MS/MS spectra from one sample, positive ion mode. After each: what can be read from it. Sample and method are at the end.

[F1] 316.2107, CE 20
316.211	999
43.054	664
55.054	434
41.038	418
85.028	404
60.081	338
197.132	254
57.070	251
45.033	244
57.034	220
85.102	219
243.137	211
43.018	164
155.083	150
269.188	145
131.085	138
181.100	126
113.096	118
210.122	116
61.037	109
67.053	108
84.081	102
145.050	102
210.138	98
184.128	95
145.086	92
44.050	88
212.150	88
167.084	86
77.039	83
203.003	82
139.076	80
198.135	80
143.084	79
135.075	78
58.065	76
acylcarnitine; CAR 9:1;O; C16H29NO5; [M+H]+. Elutes at 8.0 min.
Fragment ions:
  316.211: precursor
  197.132: C15H17+ (loss of CH13NO5)
  167.084: C13H11+ (loss of C3H19NO5)
  145.086: C7H13O3+ (loss of C9H17NO2)
  139.076: C8H11O2+ (loss of C8H19NO3)
  131.085: C10H11+ (loss of C6H19NO5)
  113.096: C7H13O+
  85.102: C6H13+
  85.028: C4H5O2+
  84.081: C5H10N+
  60.081: C3H10N+
  58.065: C3H8N+
  57.070: C4H9+
  57.034: C3H5O+
  55.054: C4H7+
  45.033: C2H5O+
  44.050: C2H6N+
  43.054: C3H7+
  43.018: C2H3O+
  41.038: C3H5+

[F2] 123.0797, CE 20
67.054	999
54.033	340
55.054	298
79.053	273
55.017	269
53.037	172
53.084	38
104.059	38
Ion formula C8H11O+; adduct and structure open. Possibly formed in the source. (p = 0.95). Elutes at 8.0 min.
Fragment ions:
  67.054: C5H7+ (loss of C3H4O)
  55.054: C4H7+ (loss of C4H4O)
  55.017: C3H3O+ (loss of C5H8)

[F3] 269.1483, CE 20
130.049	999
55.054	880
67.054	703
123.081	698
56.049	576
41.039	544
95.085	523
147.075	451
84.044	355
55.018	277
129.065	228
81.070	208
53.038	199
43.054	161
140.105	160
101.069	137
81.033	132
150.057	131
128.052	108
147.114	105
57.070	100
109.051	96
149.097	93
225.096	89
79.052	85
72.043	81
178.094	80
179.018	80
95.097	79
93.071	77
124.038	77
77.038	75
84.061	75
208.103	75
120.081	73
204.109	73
C13H21N2O4+; most likely C13H20N2O4 as [M+H]+. No structure assigned. Likely class: Carboxylic acids and derivatives. (p = 0.95). Elutes at 8.0 min.
Fragment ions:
  130.049: C5H8NO3+ (loss of C8H13NO)
  129.065: C5H9N2O2+ (loss of C8H12O2)
  124.038: C6H6NO2+ (loss of C7H15NO2)
  123.081: C8H11O+ (loss of C5H10N2O3)
  120.081: C8H10N+ (loss of C5H11NO4)
  95.085: C7H11+ (loss of C6H10N2O4)
  84.044: C4H6NO+ (loss of C9H15NO3)
  81.070: C6H9+ (loss of C7H12N2O4)
  81.033: C5H5O+ (loss of C8H16N2O3)
  77.038: C6H5+ (loss of C7H16N2O4)
  72.043: C3H6NO+ (loss of C10H15NO3)
  67.054: C5H7+
  57.070: C4H9+
  56.049: C3H6N+
  55.054: C4H7+
  55.018: C3H3O+
  53.038: C4H5+
  43.054: C3H7+
  41.039: C3H5+

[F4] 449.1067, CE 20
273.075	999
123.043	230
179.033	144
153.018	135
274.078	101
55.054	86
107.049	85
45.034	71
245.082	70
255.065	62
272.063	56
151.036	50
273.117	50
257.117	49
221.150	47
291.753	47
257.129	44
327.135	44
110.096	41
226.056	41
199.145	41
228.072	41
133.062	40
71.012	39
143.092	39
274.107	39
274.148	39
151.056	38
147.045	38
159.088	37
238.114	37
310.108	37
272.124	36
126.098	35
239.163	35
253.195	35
Ion formula C21H21O11+; adduct and structure open. (p = 0.94). Elutes at 8.1 min.
Fragment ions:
  273.075: C15H13O5+ (loss of C6H8O6)
  257.117: C16H17O3+ (loss of C5H4O8)
  179.033: C9H7O4+
  153.018: C7H5O4+
  123.043: C7H7O2+
  107.049: C7H7O+
  55.054: C4H7+
  45.034: C2H5O+

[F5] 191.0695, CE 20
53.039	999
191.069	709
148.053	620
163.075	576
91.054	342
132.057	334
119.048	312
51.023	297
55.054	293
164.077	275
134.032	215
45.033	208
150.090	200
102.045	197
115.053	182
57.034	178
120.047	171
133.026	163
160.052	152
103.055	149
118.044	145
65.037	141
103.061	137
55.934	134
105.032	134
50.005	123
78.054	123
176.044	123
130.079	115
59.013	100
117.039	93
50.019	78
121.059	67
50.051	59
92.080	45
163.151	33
Ion formula C11H11O3+; adduct and structure open. Possibly formed in the source. (p = 0.99). Elutes at 8.1 min.
Fragment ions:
  191.069: precursor
  163.075: C10H11O2+ (loss of CO)
  132.057: C9H8O+•
  119.048: C8H7O+ (loss of C3H4O2)
  115.053: C9H7+ (loss of C2H4O3)
  102.045: C8H6+•
  91.054: C7H7+ (loss of C4H4O3)
  65.037: C5H5+ (loss of C6H6O3)
  59.013: C2H3O2+ (loss of C9H8O)
  57.034: C3H5O+ (loss of C8H6O2)
  55.054: C4H7+ (loss of C7H4O3)
  53.039: C4H5+ (loss of C7H6O3)
  51.023: C4H3+ (loss of C7H8O3)
  45.033: C2H5O+ (loss of C9H6O2)

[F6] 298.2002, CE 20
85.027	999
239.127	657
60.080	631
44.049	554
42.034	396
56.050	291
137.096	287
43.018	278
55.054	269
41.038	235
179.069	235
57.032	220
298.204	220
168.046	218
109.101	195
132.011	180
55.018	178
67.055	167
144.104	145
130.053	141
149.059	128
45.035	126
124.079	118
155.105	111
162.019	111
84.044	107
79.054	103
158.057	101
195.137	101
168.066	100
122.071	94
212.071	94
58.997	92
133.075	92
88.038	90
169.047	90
Lipid: CAR 9:2 (C16H27NO4, [M+H]+). Elutes at 8.1 min.
Fragment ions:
  239.127: C13H19O4+ (loss of C3H9N)
  195.137: C12H19O2+ (loss of C4H9NO2)
  155.105: C9H15O2+ (loss of C7H13NO2)
  149.059: C9H9O2+ (loss of C7H19NO2)
  137.096: C9H13O+ (loss of C7H15NO3)
  109.101: C8H13+ (loss of C8H15NO4)
  88.038: C3H6NO2+
  85.027: C4H5O2+
  84.044: C4H6NO+
  79.054: C6H7+
  67.055: C5H7+
  60.080: C3H10N+
  57.032: C3H5O+
  55.054: C4H7+
  55.018: C3H3O+
  44.049: C2H6N+
  43.018: C2H3O+
  42.034: C2H4N+
  41.038: C3H5+

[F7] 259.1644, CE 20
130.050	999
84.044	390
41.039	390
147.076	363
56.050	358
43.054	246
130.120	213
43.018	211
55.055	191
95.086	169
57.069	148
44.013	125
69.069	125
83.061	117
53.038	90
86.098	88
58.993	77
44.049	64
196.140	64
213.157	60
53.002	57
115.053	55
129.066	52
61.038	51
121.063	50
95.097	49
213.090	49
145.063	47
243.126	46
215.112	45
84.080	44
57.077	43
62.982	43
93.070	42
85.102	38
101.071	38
C12H23N2O4+; most likely C12H22N2O4 as [M+H]+. No structure assigned. Likely class: Carboxylic acids and derivatives. (p = 0.96). Elutes at 8.1 min.
Candidates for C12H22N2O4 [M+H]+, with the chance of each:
  Gln-C7:0, CCCCCCC(=O)NC(CCC(N)=O)C(=O)O, p=7%
  4-methylhexanoylglutamine, CCC(C)CCC(=O)NC(CCC(N)=O)C(=O)O, p=3%
  not listed, p=90%
Fragment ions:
  147.076: C5H11N2O3+ (loss of C7H12O)
  130.050: C5H8NO3+ (loss of C7H15NO)
  129.066: C5H9N2O2+ (loss of C7H14O2)
  115.053: C9H7+ (loss of C3H16N2O4)
  95.086: C7H11+ (loss of C5H12N2O4)
  93.070: C7H9+ (loss of C5H14N2O4)
  84.080: C5H10N+ (loss of C7H13NO4)
  84.044: C4H6NO+ (loss of C8H17NO3)
  69.069: C5H9+ (loss of C7H14N2O4)
  57.069: C4H9+
  56.050: C3H6N+
  55.055: C4H7+
  53.038: C4H5+
  53.002: C3HO+
  44.049: C2H6N+
  44.013: CH2NO+
  43.054: C3H7+
  43.018: C2H3O+
  41.039: C3H5+

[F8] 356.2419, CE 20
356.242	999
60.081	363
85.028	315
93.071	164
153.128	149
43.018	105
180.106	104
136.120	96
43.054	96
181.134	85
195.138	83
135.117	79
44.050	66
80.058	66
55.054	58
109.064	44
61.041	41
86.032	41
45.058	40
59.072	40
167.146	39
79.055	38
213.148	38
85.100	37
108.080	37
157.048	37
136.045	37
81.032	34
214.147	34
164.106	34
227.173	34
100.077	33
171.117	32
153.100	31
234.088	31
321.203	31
CAR 12:2;O, C19H33NO5, [M+H]+; acylcarnitine by its class-specific fragments. Elutes at 8.2 min.
Fragment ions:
  356.242: precursor
  213.148: C12H21O3+ (loss of C7H13NO2)
  195.138: C12H19O2+ (loss of C7H15NO3)
  171.117: C13H15+ (loss of C6H19NO5)
  164.106: C10H14NO+ (loss of C9H20O4)
  157.048: C7H9O4+ (loss of C12H25NO)
  135.117: C10H15+
  109.064: C7H9O+
  108.080: C7H10N+
  85.100: C6H13+
  85.028: C4H5O2+
  81.032: C5H5O+
  60.081: C3H10N+
  55.054: C4H7+
  44.050: C2H6N+
  43.054: C3H7+
  43.018: C2H3O+

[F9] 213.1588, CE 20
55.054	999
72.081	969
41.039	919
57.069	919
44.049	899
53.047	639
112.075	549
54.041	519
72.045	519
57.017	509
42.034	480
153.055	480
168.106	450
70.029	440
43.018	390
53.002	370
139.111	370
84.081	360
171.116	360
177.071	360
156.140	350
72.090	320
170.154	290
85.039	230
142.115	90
Ion formula C11H21N2O2+; adduct and structure open. (p = 0.92). Elutes at 8.2 min.
Candidates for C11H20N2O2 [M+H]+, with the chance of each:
  3,6-diethoxy-2-propan-2-yl-2,5-dihydropyrazine, CCOC1=NC(C(C)C)C(OCC)=NC1, p=15%
  not listed, p=85%
Fragment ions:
  170.154: C10H20NO+ (loss of HNCO)
  139.111: C9H15O+ (loss of C2H6N2O)
  112.075: C6H10NO+ (loss of C5H11NO)
  85.039: C3H5N2O+ (loss of C8H16O)
  84.081: C5H10N+ (loss of C6H11NO2)
  72.081: C4H10N+ (loss of C7H11NO2)
  72.045: C3H6NO+ (loss of C8H15NO)
  70.029: C3H4NO+ (loss of C8H17NO)
  57.069: C4H9+ (loss of C7H12N2O2)
  55.054: C4H7+ (loss of C7H14N2O2)
  53.002: C3HO+ (loss of C8H20N2O)
  44.049: C2H6N+ (loss of C9H15NO2)
  43.018: C2H3O+ (loss of C9H18N2O)
  42.034: C2H4N+ (loss of C9H17NO2)
  41.039: C3H5+ (loss of C8H16N2O2)

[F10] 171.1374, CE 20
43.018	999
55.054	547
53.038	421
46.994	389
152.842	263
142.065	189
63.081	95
Ion formula C10H19O2+; adduct and structure open. (p = 0.99). Elutes at 8.2 min.
Fragment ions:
  55.054: C4H7+ (loss of C6H12O2)
  53.038: C4H5+ (loss of C6H14O2)
  43.018: C2H3O+ (loss of C8H16O)

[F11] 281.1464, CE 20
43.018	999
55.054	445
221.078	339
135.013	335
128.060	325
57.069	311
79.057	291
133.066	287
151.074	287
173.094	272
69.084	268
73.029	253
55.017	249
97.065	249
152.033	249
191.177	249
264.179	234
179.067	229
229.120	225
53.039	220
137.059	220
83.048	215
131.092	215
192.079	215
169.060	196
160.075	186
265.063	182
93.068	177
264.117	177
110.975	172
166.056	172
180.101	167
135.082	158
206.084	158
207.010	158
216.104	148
C12H22N2NaO4+; most likely C12H22N2O4 as [M+Na]+. No structure assigned. Likely class: Carboxylic acids and derivatives. Another ion of the same compound would help confirm this. (p = 0.92). Elutes at 8.2 min.
Fragment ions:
  221.078: C10H14NaO4+ (loss of C2H8N2)
  180.101: C10H14NO2+ (loss of C2H8NNaO2)
  179.067: C8H12NaO3+ (loss of C4H10N2O)
  173.094: C10H14NaO+ (loss of C2H8N2O3)
  169.060: C7H9N2O3+ (loss of C5H13NaO)
  160.075: C10H10NO+ (loss of C2H12NNaO3)
  152.033: C7H6NO3+ (loss of C5H16NNaO)
  137.059: C8H9O2+ (loss of C4H13N2NaO2)
  97.065: C6H9O+ (loss of C6H13N2NaO3)
  83.048: C5H7O+ (loss of C7H15N2NaO3)
  73.029: C3H5O2+
  57.069: C4H9+
  55.054: C4H7+
  55.017: C3H3O+
  53.039: C4H5+
  43.018: C2H3O+

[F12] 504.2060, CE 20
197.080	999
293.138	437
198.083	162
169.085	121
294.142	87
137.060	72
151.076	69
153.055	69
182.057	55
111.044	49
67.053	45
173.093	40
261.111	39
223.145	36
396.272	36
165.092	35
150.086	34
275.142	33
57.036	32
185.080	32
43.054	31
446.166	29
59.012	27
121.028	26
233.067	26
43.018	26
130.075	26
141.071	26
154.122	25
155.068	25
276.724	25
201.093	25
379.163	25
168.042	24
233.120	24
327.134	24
C22H34NO12+; most likely C22H30O12 as [M+NH4]+. No structure assigned. (p = 0.93). Elutes at 8.3 min.
Fragment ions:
  293.138: C16H21O5+
  197.080: C10H13O4+
  169.085: C9H13O3+
  153.055: C8H9O3+
  137.060: C8H9O2+
  111.044: C6H7O2+
  67.053: C5H7+

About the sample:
Organism: Homo sapiens
MS platform: Bruker TIMS tof MS
Study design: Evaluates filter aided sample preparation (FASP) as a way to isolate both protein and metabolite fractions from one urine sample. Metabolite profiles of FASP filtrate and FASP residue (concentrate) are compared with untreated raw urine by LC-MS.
Material: urine
Extract: FASP residue (concentrate)
Sample: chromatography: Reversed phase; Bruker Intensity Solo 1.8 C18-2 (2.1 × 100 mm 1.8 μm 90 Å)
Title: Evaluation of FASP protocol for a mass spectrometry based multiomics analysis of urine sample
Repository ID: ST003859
